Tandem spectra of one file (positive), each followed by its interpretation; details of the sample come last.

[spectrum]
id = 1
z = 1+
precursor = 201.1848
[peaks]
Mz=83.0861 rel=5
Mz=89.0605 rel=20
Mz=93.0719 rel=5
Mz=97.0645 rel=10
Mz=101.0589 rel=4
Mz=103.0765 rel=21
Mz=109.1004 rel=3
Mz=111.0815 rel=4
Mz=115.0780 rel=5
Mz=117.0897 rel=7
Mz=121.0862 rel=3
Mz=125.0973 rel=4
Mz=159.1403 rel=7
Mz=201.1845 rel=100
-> The ion is C12H25O2+. Class: Fatty Acyls. It comes off at 366 s.
Assigned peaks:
- 201.1845 C12H25O2+ (precursor)
- 117.0897 C6H13O2+ loss of C6H12
- 109.1004 C8H13+ loss of C4H12O2
- 103.0765 C5H11O2+ loss of C7H14
- 101.0589 C5H9O2+ loss of C7H16
- 97.0645 C6H9O+ loss of C6H16O
- 83.0861 C6H11+ loss of C6H14O2
Possible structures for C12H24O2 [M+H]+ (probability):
- Methyl undecanoate, CCCCCCCCCCC(=O)OC, p=5%
- Dodecanoic acid, CCCCCCCCCCCC(=O)O, p=4%
- Decyl acetate, CCCCCCCCCCOC(C)=O, p=4%
- not listed, p=87%

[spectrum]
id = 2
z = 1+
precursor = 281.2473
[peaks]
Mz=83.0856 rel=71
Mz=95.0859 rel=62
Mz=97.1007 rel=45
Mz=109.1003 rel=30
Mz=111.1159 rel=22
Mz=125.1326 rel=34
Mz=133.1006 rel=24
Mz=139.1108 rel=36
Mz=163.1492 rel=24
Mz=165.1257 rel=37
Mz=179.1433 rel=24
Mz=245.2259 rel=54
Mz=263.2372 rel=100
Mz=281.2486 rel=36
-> The ion is C18H33O2+. Class: Fatty Acyls. It comes off at 294 s.
Assigned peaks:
- 281.2486 C18H33O2+ (precursor)
- 263.2372 C18H31O+ loss of H2O
- 245.2259 C18H29+ loss of 2 H2O
- 179.1433 C12H19O+ loss of C6H14O
- 165.1257 C11H17O+ loss of C7H16O
- 163.1492 C12H19+ loss of C6H14O2
- 139.1108 C9H15O+ loss of C9H18O
- 133.1006 C10H13+ loss of C8H20O2
- 125.1326 C9H17+ loss of C9H16O2
- 111.1159 C8H15+ loss of C10H18O2
- 109.1003 C8H13+ loss of C10H20O2
- 97.1007 C7H13+ loss of C11H20O2
- 95.0859 C7H11+ loss of C11H22O2
- 83.0856 C6H11+ loss of C12H22O2

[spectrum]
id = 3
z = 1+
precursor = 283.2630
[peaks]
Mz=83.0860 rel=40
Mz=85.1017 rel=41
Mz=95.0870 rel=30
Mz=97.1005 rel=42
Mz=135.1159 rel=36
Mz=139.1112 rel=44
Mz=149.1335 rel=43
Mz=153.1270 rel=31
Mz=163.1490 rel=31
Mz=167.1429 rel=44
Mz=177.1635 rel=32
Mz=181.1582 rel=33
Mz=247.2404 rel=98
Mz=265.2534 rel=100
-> The ion is C18H35O2+. Class: Fatty Acyls. It comes off at 377 s.
Assigned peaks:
- 265.2534 C18H33O+ loss of H2O
- 247.2404 C18H31+ loss of 2 H2O
- 181.1582 C12H21O+ loss of C6H14O
- 167.1429 C11H19O+ loss of C7H16O
- 153.1270 C10H17O+ loss of C8H18O
- 149.1335 C11H17+ loss of C7H18O2
- 139.1112 C9H15O+ loss of C9H20O
- 135.1159 C10H15+ loss of C8H20O2
- 97.1005 C7H13+ loss of C11H22O2
- 95.0870 C7H11+ loss of C11H24O2
- 85.1017 C6H13+ loss of C12H22O2
- 83.0860 C6H11+

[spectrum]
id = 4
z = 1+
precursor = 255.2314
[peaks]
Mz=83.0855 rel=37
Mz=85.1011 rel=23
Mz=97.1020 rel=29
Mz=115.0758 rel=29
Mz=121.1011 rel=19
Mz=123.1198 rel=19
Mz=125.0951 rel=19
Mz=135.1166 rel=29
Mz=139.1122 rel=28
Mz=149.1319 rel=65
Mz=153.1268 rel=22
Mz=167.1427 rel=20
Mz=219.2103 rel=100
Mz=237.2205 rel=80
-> The ion is C16H31O2+. It comes off at 338 s.
Assigned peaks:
- 237.2205 C16H29O+ loss of H2O
- 219.2103 C16H27+ loss of 2 H2O
- 167.1427 C11H19O+ loss of C5H12O
- 153.1268 C10H17O+ loss of C6H14O
- 139.1122 C9H15O+ loss of C7H16O
- 135.1166 C10H15+ loss of C6H16O2
- 125.0951 C8H13O+ loss of C8H18O
- 121.1011 C9H13+ loss of C7H18O2
- 115.0758 C6H11O2+ loss of C10H20
- 97.1020 C7H13+ loss of C9H18O2
- 85.1011 C6H13+ loss of C10H18O2
- 83.0855 C6H11+ loss of C10H20O2

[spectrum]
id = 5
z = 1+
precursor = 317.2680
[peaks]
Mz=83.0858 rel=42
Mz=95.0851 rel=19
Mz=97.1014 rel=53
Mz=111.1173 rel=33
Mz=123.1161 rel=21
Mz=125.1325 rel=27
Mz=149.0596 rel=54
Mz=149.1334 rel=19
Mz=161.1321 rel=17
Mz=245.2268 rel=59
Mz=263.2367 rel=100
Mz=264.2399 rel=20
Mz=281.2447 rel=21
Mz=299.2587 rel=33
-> C18H37O4+; most likely C18H36O4 as [M+H]+. No structure assigned. Class: Fatty Acyls. It comes off at 293 s.
Assigned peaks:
- 299.2587 C18H35O3+ loss of H2O
- 281.2447 C18H33O2+ loss of 2 H2O
- 263.2367 C18H31O+ loss of 3 H2O
- 245.2268 C18H29+ loss of H8O4
- 161.1321 C12H17+ loss of C6H20O4
- 149.1334 C11H17+ loss of C7H20O4
- 125.1325 C9H17+ loss of C9H20O4
- 123.1161 C9H15+ loss of C9H22O4
- 111.1173 C8H15+
- 97.1014 C7H13+
- 95.0851 C7H11+
- 83.0858 C6H11+

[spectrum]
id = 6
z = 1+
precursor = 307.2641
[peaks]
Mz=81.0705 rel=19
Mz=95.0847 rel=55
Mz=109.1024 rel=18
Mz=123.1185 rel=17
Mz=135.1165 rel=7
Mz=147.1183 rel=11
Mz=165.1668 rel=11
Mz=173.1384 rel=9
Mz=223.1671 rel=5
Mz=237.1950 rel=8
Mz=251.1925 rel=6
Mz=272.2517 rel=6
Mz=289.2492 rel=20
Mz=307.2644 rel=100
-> The ion is C20H35O2+. It comes off at 440 s.
Assigned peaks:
- 307.2644 C20H35O2+ (precursor)
- 223.1671 C14H23O2+ loss of C6H12
- 135.1165 C10H15+ loss of C10H20O2
- 109.1024 C8H13+ loss of C12H22O2
- 95.0847 C7H11+
- 81.0705 C6H9+

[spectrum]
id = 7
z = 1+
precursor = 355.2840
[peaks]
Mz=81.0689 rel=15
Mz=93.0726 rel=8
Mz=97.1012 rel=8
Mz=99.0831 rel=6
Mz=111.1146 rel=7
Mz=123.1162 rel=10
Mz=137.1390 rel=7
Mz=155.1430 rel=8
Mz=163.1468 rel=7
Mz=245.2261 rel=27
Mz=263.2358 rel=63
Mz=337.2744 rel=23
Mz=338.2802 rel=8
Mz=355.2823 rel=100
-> The ion is C21H39O4+. It comes off at 397 s.
Assigned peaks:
- 355.2823 C21H39O4+ (precursor)
- 337.2744 C21H37O3+ loss of H2O
- 263.2358 C18H31O+ loss of C3H8O3
- 245.2261 C18H29+ loss of C3H10O4
- 163.1468 C12H19+ loss of C9H20O4
- 155.1430 C10H19O+
- 123.1162 C9H15+
- 97.1012 C7H13+
- 81.0689 C6H9+

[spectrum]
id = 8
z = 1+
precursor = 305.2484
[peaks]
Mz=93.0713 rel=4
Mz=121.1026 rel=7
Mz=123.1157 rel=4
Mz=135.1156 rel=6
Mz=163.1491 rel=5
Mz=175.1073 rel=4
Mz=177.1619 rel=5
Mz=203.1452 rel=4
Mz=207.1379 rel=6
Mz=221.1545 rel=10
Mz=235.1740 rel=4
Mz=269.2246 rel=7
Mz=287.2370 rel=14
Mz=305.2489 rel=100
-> C20H32O2, [M+H]+: FA 20:4 or an isomer (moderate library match). Compound class: fatty acid. It comes off at 425 s.
Assigned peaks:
- 305.2489 C20H33O2+ (precursor)
- 287.2370 C20H31O+ loss of H2O
- 269.2246 C20H29+ loss of 2 H2O
- 221.1545 C14H21O2+ loss of C6H12
- 207.1379 C13H19O2+ loss of C7H14
- 177.1619 C13H21+ loss of C7H12O2
- 163.1491 C12H19+ loss of C8H14O2
- 135.1156 C10H15+ loss of C10H18O2
- 123.1157 C9H15+ loss of C11H18O2
- 121.1026 C9H13+ loss of C11H20O2
- 93.0713 C7H9+

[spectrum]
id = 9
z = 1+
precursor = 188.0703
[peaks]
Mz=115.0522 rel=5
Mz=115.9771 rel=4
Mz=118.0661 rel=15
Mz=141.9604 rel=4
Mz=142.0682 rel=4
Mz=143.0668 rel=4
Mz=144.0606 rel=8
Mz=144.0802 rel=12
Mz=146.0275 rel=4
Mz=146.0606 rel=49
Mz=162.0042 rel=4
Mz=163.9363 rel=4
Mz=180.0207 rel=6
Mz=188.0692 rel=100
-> The ion is C11H10NO2+. It comes off at 52 s.
Assigned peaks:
- 188.0692 C11H10NO2+ (precursor)
- 146.0606 C9H8NO+ loss of C2H2O
- 144.0802 C10H10N+ loss of CO2
- 118.0661 C8H8N+ loss of C3H2O2

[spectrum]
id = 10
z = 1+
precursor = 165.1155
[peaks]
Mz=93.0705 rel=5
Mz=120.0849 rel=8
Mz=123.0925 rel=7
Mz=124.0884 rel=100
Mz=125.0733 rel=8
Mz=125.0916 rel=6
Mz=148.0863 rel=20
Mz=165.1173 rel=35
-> The ion is C8H13N4+. It comes off at 459 s.
Assigned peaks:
- 148.0863 C8H10N3+ loss of NH3
- 124.0884 C6H10N3+ loss of C2H3N
- 123.0925 C7H11N2+ loss of CH2N2

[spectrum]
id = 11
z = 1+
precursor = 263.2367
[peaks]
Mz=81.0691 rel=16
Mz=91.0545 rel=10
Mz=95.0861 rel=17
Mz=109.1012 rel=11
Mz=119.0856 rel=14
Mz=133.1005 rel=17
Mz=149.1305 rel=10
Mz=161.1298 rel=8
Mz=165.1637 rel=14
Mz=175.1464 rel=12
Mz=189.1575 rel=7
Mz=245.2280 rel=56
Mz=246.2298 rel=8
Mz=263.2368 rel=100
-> The ion is C18H31O+. Class: Fatty Acyls. Possibly an in-source product of scan 5. It comes off at 294 s.
Assigned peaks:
- 263.2368 C18H31O+ (precursor)
- 245.2280 C18H29+ loss of H2O
- 175.1464 C13H19+ loss of C5H12O
- 165.1637 C12H21+ loss of C6H10O
- 133.1005 C10H13+ loss of C8H18O
- 119.0856 C9H11+ loss of C9H20O
- 109.1012 C8H13+ loss of C10H18O
- 95.0861 C7H11+ loss of C11H20O
- 91.0545 C7H7+ loss of C11H24O
- 81.0691 C6H9+ loss of C12H22O

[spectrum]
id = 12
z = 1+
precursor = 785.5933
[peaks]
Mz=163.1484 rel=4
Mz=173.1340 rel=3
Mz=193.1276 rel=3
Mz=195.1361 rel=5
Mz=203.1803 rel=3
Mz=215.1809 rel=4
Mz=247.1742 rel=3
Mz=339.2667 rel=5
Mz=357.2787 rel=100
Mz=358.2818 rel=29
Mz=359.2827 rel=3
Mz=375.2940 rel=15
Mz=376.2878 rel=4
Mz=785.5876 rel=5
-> The ion is C48H81O8+. Class: Steroids and steroid derivatives. It comes off at 310 s.
Assigned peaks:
- 785.5876 C48H81O8+ (precursor)
- 357.2787 C24H37O2+
- 339.2667 C24H35O+
- 215.1809 C16H23+
- 195.1361 C12H19O2+
- 163.1484 C12H19+
Possible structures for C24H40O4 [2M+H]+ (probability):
- ChenoDeoxyCholic acid, CC(CCC(=O)O)C1CCC2C3C(O)CC4CC(O)CCC4(C)C3CCC12C, p=30%
- Hyodeoxycholic acid, CC(CCC(=O)O)C1CCC2C3CC(O)C4CC(O)CCC4(C)C3CCC12C, p=6%
- not listed, p=64%

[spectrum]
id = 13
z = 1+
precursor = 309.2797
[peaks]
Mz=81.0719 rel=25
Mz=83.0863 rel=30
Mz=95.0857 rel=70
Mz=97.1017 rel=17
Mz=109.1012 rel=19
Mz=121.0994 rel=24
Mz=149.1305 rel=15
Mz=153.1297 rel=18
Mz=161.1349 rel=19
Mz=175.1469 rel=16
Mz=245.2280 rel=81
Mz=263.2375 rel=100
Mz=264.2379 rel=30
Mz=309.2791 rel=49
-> C20H37O2+; most likely C20H36O2 as [M+H]+. No structure assigned. Class: Fatty Acyls. It comes off at 427 s.
Assigned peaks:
- 309.2791 C20H37O2+ (precursor)
- 263.2375 C18H31O+ loss of C2H6O
- 245.2280 C18H29+ loss of C2H8O2
- 109.1012 C8H13+
- 97.1017 C7H13+
- 95.0857 C7H11+
- 83.0863 C6H11+

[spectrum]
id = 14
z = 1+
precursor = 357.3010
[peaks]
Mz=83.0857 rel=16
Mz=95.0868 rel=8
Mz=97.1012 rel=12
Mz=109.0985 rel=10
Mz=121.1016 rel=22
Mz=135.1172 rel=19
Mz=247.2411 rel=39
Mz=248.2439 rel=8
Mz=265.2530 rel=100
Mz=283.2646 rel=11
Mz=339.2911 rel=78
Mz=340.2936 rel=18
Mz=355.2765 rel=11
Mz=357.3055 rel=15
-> Level 3: C21H40O4 | [M+H]+ | MG 18:1 or isomer. Compound class: monoacylglycerol. It comes off at 423 s.
Assigned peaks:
- 339.2911 C21H39O3+ loss of H2O
- 283.2646 C18H35O2+ loss of C3H6O2
- 265.2530 C18H33O+ loss of C3H8O3
- 247.2411 C18H31+ loss of C3H10O4
- 135.1172 C10H15+
- 121.1016 C9H13+
- 97.1012 C7H13+
- 95.0868 C7H11+
- 83.0857 C6H11+

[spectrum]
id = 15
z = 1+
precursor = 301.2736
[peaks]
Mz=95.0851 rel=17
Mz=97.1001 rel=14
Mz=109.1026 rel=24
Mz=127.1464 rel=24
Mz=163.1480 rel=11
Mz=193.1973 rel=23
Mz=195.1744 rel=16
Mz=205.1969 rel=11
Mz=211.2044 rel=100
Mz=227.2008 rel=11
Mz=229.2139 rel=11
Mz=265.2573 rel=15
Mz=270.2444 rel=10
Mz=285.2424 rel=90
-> C18H37O3+; most likely C18H36O3 as [M+H]+. No structure assigned. It comes off at 380 s.
Assigned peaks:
- 285.2424 C17H33O3+ loss of CH4
- 229.2139 C14H29O2+ loss of C4H8O
- 227.2008 C14H27O2+ loss of C4H10O
- 211.2044 C14H27O+ loss of C4H10O2
- 205.1969 C15H25+ loss of C3H12O3
- 163.1480 C12H19+ loss of C6H18O3
- 127.1464 C9H19+ loss of C9H18O3
- 109.1026 C8H13+ loss of C10H24O3
- 97.1001 C7H13+
- 95.0851 C7H11+
Possible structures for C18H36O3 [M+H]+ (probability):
- 2-hydroxybutyl tetradecanoate, CCCCCCCCCCCCCC(=O)OCC(O)CC, p=11%
- CCCCCCCCCCCCCC(=O)OC(C)C(C)O (in silico), p=8%
- 1-hydroxybutan-2-yl tetradecanoate, CCCCCCCCCCCCCC(=O)OC(CC)CO, p=5%
- not listed, p=76%

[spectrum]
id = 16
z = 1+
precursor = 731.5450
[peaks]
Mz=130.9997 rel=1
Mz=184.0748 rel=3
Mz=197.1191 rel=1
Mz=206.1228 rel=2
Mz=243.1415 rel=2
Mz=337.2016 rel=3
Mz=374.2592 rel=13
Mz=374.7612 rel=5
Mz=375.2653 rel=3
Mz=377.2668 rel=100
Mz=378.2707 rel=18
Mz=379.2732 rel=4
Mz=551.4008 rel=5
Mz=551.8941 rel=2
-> The ion is C42H76NaO8+. It comes off at 399 s.

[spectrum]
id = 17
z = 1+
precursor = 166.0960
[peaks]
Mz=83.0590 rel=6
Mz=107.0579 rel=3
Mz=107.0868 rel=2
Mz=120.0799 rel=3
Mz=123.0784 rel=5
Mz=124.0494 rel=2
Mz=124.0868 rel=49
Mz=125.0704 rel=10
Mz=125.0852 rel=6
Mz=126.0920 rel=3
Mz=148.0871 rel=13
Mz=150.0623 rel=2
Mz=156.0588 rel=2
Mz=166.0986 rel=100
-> C8H12N3O+; most likely C8H11N3O as [M+H]+. No structure assigned. It comes off at 509 s.
Assigned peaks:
- 166.0986 C8H12N3O+ (precursor)
- 148.0871 C8H10N3+ loss of H2O
- 125.0704 C6H9N2O+ loss of C2H3N
- 124.0868 C6H10N3+ loss of C2H2O
- 124.0494 C5H6N3O+ loss of C3H6
- 83.0590 C4H7N2+ loss of C4H5NO
Possible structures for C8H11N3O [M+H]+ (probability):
- CC(=O)Nc1ccc(C)c(N)n1 (in silico), p=8%
- CC(=O)Nc1cc(C)cc(N)n1 (in silico), p=4%
- CC(=O)Nc1nc(N)ccc1C (in silico), p=3%
- not listed, p=85%

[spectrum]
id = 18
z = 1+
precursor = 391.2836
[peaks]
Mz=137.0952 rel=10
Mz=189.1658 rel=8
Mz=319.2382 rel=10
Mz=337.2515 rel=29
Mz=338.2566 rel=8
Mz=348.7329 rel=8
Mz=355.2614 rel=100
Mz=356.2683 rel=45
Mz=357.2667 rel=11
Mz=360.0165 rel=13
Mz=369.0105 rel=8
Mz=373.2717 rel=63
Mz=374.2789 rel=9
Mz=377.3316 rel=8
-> Level 3: C24H38O4 | [M+H]+ | 3a,7k-chenodeoxy-cholic-acid or isomer | CC(CCC(=O)O)C1CCC2C3C(=O)CC4CC(O)CCC4(C)C3CCC12C. Compound class: Lipids and lipid-like molecules > Steroids and steroid derivatives. It comes off at 292 s.
Assigned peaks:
- 373.2717 C24H37O3+ loss of H2O
- 355.2614 C24H35O2+ loss of 2 H2O
- 337.2515 C24H33O+ loss of 3 H2O

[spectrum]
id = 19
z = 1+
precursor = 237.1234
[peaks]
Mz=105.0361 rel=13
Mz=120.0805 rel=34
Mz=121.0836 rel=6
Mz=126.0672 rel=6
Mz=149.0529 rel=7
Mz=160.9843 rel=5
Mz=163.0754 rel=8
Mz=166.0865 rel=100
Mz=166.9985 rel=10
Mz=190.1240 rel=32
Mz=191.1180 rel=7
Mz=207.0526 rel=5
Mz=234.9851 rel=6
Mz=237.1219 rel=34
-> C12H17N2O3+; most likely C12H16N2O3 as [M+H]+. No structure assigned. Class: Carboxylic acids and derivatives. It comes off at 58 s.
Assigned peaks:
- 237.1219 C12H17N2O3+ (precursor)
- 191.1180 C11H15N2O+ loss of CH2O2
- 166.0865 C9H12NO2+ loss of C3H5NO
- 163.0754 C10H11O2+ loss of C2H6N2O
- 120.0805 C8H10N+ loss of C4H7NO3
Possible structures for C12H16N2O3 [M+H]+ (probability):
- Ala-phe, CC(N)C(=O)NC(Cc1ccccc1)C(=O)O, p=31%
- beta-Ala-Phe, NCCC(=O)NC(Cc1ccccc1)C(=O)O, p=4%
- not listed, p=65%

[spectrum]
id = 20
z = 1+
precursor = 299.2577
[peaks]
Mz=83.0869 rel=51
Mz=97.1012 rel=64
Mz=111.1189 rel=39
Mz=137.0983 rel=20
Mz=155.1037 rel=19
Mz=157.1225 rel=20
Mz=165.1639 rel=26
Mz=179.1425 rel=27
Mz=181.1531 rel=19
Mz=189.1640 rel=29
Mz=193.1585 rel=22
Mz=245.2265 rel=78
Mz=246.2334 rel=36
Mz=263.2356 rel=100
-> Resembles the [M+H]+ spectrum of FA 18:2 (m/z 281.2475); the precursor differs by +H2O. That gives C18H35O3+. The link is tentative. It comes off at 292 s.
Assigned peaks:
- 263.2356 C18H31O+ loss of 2 H2O
- 245.2265 C18H29+ loss of 3 H2O
- 165.1639 C12H21+ loss of C6H14O3
- 157.1225 C9H17O2+ loss of C9H18O
- 97.1012 C7H13+
- 83.0869 C6H11+

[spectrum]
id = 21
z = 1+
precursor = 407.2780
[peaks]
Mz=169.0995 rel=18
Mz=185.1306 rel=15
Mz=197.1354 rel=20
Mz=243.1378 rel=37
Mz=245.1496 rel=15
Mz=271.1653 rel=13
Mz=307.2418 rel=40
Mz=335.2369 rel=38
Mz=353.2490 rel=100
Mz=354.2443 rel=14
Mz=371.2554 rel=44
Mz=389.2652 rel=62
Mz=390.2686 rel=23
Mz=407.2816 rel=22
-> The ion is C24H39O5+. Class: Steroids and steroid derivatives. It comes off at 253 s.
Assigned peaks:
- 407.2816 C24H39O5+ (precursor)
- 389.2652 C24H37O4+ loss of H2O
- 371.2554 C24H35O3+ loss of 2 H2O
- 353.2490 C24H33O2+ loss of 3 H2O
- 335.2369 C24H31O+ loss of H8O4
- 307.2418 C23H31+ loss of CH8O5
- 185.1306 C14H17+
- 169.0995 C13H13+
Possible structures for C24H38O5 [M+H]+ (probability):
- 3-alpha-7-beta-12-keto, CC(CCC(=O)O)C1CCC2C3C(O)CC4CC(O)CCC4(C)C3CC(=O)C12C, p=10%
- 7-Ketodeoxycholic acid, CC(CCC(=O)O)C1CCC2C3C(=O)CC4CC(O)CCC4(C)C3CC(O)C12C, p=3%
- not listed, p=87%

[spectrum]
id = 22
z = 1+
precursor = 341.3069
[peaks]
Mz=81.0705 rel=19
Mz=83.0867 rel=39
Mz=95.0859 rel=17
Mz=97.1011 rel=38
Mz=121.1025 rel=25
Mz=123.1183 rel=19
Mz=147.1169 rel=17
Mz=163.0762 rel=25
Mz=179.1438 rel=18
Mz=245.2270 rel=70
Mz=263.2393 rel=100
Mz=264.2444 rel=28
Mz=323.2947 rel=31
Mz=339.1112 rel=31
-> Ion formula probably C21H41O3+. It comes off at 441 s.
Assigned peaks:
- 323.2947 C21H39O2+ loss of H2O
- 263.2393 C18H31O+ loss of C3H10O2
- 245.2270 C18H29+ loss of C3H12O3
- 179.1438 C12H19O+ loss of C9H22O2
- 147.1169 C11H15+ loss of C10H26O3
- 123.1183 C9H15+
- 121.1025 C9H13+
- 97.1011 C7H13+
- 95.0859 C7H11+
- 83.0867 C6H11+
- 81.0705 C6H9+

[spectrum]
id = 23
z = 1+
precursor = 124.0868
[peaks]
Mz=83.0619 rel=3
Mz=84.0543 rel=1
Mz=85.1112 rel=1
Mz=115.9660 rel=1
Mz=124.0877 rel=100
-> The ion is C6H10N3+. It comes off at 475 s.
Assigned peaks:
- 124.0877 C6H10N3+ (precursor)
- 84.0543 C3H6N3+ loss of C3H4
- 83.0619 C4H7N2+ loss of C2H3N

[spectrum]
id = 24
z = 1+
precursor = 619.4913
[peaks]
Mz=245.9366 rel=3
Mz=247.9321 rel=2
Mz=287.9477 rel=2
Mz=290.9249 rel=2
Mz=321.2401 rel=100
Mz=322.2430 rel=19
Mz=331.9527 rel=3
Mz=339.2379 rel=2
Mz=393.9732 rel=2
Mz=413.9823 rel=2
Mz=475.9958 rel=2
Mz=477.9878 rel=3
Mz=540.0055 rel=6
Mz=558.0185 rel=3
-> The ion is C36H68NaO6+. It comes off at 357 s.

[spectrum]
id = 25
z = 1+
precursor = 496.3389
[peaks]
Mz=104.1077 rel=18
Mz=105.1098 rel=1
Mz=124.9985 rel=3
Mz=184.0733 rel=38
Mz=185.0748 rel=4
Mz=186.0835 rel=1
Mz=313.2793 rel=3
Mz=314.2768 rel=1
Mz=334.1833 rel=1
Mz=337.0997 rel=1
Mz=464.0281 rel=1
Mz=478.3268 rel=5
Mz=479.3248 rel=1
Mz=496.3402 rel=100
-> lysophosphatidylcholine; LPC 16:0; C24H50NO7P; [M+H]+. It comes off at 368 s.
Assigned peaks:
- 496.3402 C24H51NO7P+ (precursor)
- 478.3268 C24H49NO6P+ loss of H2O
- 184.0733 C5H15NO4P+
- 124.9985 C2H6O4P+
- 104.1077 C5H14NO+

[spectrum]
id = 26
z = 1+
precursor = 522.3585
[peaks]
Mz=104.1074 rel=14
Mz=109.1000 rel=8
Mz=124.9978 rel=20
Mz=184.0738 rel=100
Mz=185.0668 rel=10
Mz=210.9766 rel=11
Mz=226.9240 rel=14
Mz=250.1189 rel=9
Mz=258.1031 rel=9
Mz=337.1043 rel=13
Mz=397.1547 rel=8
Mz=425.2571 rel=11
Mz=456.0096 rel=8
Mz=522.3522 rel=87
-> Lipid: LPC 18:1 (C26H52NO7P, [M+H]+). It comes off at 384 s.
Assigned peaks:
- 522.3522 C26H53NO7P+ (precursor)
- 250.1189 C10H21NO4P+
- 109.1000 C8H13+
- 104.1074 C5H14NO+

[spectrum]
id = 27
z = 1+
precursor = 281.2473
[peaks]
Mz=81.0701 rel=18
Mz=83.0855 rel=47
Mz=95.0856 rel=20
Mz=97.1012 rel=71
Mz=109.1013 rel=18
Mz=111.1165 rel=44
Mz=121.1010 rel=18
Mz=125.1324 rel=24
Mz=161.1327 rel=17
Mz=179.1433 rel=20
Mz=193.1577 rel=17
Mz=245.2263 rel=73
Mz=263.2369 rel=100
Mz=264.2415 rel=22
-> The ion is C18H33O2+. Class: Fatty Acyls. It comes off at 354 s.
Assigned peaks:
- 263.2369 C18H31O+ loss of H2O
- 245.2263 C18H29+ loss of 2 H2O
- 193.1577 C13H21O+ loss of C5H12O
- 179.1433 C12H19O+ loss of C6H14O
- 125.1324 C9H17+ loss of C9H16O2
- 121.1010 C9H13+ loss of C9H20O2
- 111.1165 C8H15+ loss of C10H18O2
- 109.1013 C8H13+ loss of C10H20O2
- 97.1012 C7H13+ loss of C11H20O2
- 95.0856 C7H11+ loss of C11H22O2
- 83.0855 C6H11+ loss of C12H22O2
- 81.0701 C6H9+

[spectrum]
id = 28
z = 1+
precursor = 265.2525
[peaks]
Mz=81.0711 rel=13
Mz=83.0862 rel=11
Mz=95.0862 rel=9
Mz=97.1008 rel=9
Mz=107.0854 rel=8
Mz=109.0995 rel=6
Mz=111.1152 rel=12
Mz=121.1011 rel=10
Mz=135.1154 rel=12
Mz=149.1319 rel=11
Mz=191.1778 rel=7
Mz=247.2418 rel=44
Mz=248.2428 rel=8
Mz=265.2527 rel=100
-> The ion is C18H33O+. It comes off at 380 s.
Assigned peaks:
- 265.2527 C18H33O+ (precursor)
- 247.2418 C18H31+ loss of H2O
- 191.1778 C14H23+ loss of C4H10O
- 149.1319 C11H17+ loss of C7H16O
- 135.1154 C10H15+ loss of C8H18O
- 121.1011 C9H13+ loss of C9H20O
- 111.1152 C8H15+ loss of C10H18O
- 109.0995 C8H13+ loss of C10H20O
- 107.0854 C8H11+ loss of C10H22O
- 97.1008 C7H13+ loss of C11H20O
- 95.0862 C7H11+ loss of C11H22O
- 83.0862 C6H11+ loss of C12H22O
- 81.0711 C6H9+ loss of C12H24O

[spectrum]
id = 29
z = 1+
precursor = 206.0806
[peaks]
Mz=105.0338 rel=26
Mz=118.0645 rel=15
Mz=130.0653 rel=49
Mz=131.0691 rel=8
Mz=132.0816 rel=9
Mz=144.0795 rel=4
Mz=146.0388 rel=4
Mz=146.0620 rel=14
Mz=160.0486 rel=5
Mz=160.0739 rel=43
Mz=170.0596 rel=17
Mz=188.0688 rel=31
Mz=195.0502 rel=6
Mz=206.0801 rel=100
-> [M+H]+ of C11H11NO3. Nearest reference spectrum Indolelactic acid, O=C(O)C(O)Cc1c[nH]c2ccccc12; the fit is partial, so an isomer is as likely. (Organoheterocyclic compounds > Indoles and derivatives). It comes off at 152 s.
Assigned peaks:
- 206.0801 C11H12NO3+ (precursor)
- 188.0688 C11H10NO2+ loss of H2O
- 170.0596 C11H8NO+ loss of 2 H2O
- 160.0739 C10H10NO+ loss of CH2O2
- 144.0795 C10H10N+ loss of CH2O3
- 132.0816 C9H10N+ loss of C2H2O3
- 130.0653 C9H8N+ loss of C2H4O3
- 118.0645 C8H8N+ loss of C3H4O3

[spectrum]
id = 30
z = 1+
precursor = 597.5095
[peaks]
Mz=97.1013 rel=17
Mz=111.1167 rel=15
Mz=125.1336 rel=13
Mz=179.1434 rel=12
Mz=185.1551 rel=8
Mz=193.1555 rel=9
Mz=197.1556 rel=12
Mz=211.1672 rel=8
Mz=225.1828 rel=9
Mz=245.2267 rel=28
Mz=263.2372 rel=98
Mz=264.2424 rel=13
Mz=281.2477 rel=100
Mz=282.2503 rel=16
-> The ion is C36H69O6+. Class: Fatty Acyls. It comes off at 358 s.
Assigned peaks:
- 281.2477 C18H33O2+
- 263.2372 C18H31O+
- 245.2267 C18H29+
- 225.1828 C14H25O2+
- 211.1672 C13H23O2+
- 185.1551 C11H21O2+
- 179.1434 C12H19O+
- 125.1336 C9H17+
- 111.1167 C8H15+
- 97.1013 C7H13+

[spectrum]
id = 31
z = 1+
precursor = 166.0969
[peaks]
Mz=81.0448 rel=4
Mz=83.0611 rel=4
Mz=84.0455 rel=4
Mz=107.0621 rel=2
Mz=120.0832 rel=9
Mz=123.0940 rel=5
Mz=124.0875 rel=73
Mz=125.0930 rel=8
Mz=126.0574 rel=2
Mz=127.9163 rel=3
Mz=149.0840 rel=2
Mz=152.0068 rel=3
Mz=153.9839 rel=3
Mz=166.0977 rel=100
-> C8H12N3O+; most likely C8H11N3O as [M+H]+. No structure assigned. Class: Organonitrogen compounds. It comes off at 478 s.
Assigned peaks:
- 166.0977 C8H12N3O+ (precursor)
- 124.0875 C6H10N3+ loss of C2H2O
- 84.0455 C4H6NO+ loss of C4H6N2
- 83.0611 C4H7N2+ loss of C4H5NO
- 81.0448 C4H5N2+ loss of C4H7NO
Possible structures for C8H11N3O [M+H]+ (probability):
- N-(4,6-dimethylpyrimidin-2-yl)acetamide, CC(=O)Nc1nc(C)cc(C)n1, p=5%
- N-(2,5-dimethylpyrimidin-4-yl)acetamide, CC(=O)Nc1nc(C)ncc1C (in silico), p=5%
- not listed, p=90%

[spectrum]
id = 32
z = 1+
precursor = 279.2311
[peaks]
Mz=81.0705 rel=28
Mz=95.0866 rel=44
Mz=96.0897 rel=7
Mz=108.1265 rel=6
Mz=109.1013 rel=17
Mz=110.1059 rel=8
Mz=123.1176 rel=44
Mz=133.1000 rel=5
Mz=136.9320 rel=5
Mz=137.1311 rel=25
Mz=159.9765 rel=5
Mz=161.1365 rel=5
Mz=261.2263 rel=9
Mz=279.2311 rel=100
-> The ion is C18H31O2+. It comes off at 405 s.
Assigned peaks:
- 279.2311 C18H31O2+ (precursor)
- 137.1311 C10H17+ loss of C8H14O2
- 133.1000 C10H13+ loss of C8H18O2
- 123.1176 C9H15+ loss of C9H16O2
- 109.1013 C8H13+ loss of C10H18O2
- 95.0866 C7H11+ loss of C11H20O2
- 81.0705 C6H9+ loss of C12H22O2

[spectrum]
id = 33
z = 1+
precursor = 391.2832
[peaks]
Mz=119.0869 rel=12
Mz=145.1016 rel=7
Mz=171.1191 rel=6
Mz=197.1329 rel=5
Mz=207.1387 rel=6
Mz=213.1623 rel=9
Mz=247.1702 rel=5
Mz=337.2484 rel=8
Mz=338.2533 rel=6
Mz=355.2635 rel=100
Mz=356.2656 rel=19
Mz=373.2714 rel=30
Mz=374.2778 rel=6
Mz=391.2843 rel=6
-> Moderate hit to cholic acid, CC(CCC(=O)O)C1CCC2C3C(O)CC4CC(O)CCC4(C)C3CC(O)C12C; C24H40O5 as [M+H-H2O]+. The formula is firmer than the structure. Compound class: Lipids and lipid-like molecules / Steroids and steroid derivatives. It comes off at 271 s.
Assigned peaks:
- 391.2843 C24H39O4+ (precursor)
- 373.2714 C24H37O3+ loss of H2O
- 355.2635 C24H35O2+ loss of 2 H2O
- 247.1702 C16H23O2+ loss of C8H16O2
- 213.1623 C16H21+ loss of C8H18O4
- 207.1387 C13H19O2+ loss of C11H20O2
- 145.1016 C11H13+
- 119.0869 C9H11+

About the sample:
Sample origin: Homo sapiens
MS platform: impact
Sample: clinical group: healthy; material: feces; extract: ethanol-water (9:1); time: day 0; method: C18 reverse phase, ESI positive, Maxis Impact HD
Study: Malawi Legume Study
Keywords: Stool, metabolomics
